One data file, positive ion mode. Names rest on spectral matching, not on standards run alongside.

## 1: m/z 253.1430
{"peaks": [[235.133, 46, "C14H19O3+"], [231.932, 19], [213.923, 81], [207.141, 17], [189.130, 13], [183.915, 13], [179.073, 13], [151.077, 15], [139.075, 67, "C8H11O2+"], [123.080, 23, "C8H11O+"], [111.080, 100, "C7H11O+"], [97.065, 46, "C6H9O+"], [83.086, 14, "C6H11+"], [57.070, 21, "C4H9+"]]}
Result: Likely formula C14H20O4 ([M+H]+, ion C14H21O4+). Retention time: 3.6 min.

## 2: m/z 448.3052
{"peaks": [[430.295, 17, "C26H40NO4+"], [413.287, 36], [412.284, 100, "C26H38NO3+"], [338.255, 29], [337.252, 83, "C24H33O+"], [320.246, 17], [319.241, 47, "C24H31+"], [227.143, 32, "C16H19O+"], [213.164, 25, "C16H21+"], [209.132, 39, "C16H17+"], [159.117, 18, "C12H15+"], [158.081, 35, "C7H12NO3+ from *C(C)CCC(=O)NCC(=O)O"], [119.086, 20, "C9H11+"], [76.039, 49, "C2H6NO2+"]]}
Result: glycocholic acid, C26H43NO6, [M+H-H2O]+, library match (level 2). SMILES CC(CCC(=O)NCC(=O)O)C1CCC2C3C(O)CC4CC(O)CCC4(C)C3CC(O)C12C. Retention time: 3.8 min.

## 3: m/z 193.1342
{"peaks": [[193.134, 12, "precursor"], [170.972, 3], [169.960, 3], [138.075, 9], [137.071, 100, "C7H9N2O+"], [135.044, 19], [133.065, 2], [120.044, 3], [109.959, 7], [108.961, 3], [107.960, 10], [94.065, 19, "C6H8N+"], [58.066, 6, "C3H8N+"], [57.070, 2]]}
Result: Likely formula C11H16N2O ([M+H]+, ion C11H17N2O+). Retention time: 3.6 min.

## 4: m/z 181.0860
{"peaks": [[181.086, 100, "precursor"], [163.111, 5], [163.075, 22, "C10H11O2+"], [153.054, 15, "C8H9O3+"], [139.039, 18, "C7H7O3+"], [137.036, 6], [135.117, 7], [131.974, 10], [116.972, 8], [113.964, 18], [107.085, 6, "C8H11+"], [95.085, 6, "C7H11+"], [71.049, 7, "C4H7O+"], [56.965, 10]]}
Result: Composition C10H13O3+; not identified further. Retention time: 3.7 min.
Possible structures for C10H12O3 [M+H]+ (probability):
1-(2,4-Dihydroxyphenyl)-1-butanone, CCCC(=O)c1ccc(O)cc1O (17%)
4-hydroxy-6-pent-4-enylpyran-2-one, C=CCCCc1cc(O)cc(=O)o1 (4%)
something else (79%)

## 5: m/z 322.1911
{"peaks": [[322.191, 100, "precursor"], [319.860, 5], [195.093, 15, "C13H11N2+"], [176.008, 6], [109.102, 5, "C8H13+"], [100.112, 45, "C6H14N+"], [85.081, 4], [83.022, 7], [81.070, 8, "C6H9+"], [72.082, 6, "C4H10N+"], [57.070, 5, "C4H9+"]]}
Result: Ion formula probably C20H24N3O+. Retention time: 3.7 min.

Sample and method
Sample origin: Homo sapiens
MS platform: Q Exactive
Preparation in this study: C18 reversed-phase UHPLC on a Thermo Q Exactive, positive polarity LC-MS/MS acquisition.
Material: blood plasma
Method: C18 RP-UHPLC, positive mode, Q Exactive
Data set: ONR HumanStudy
Repository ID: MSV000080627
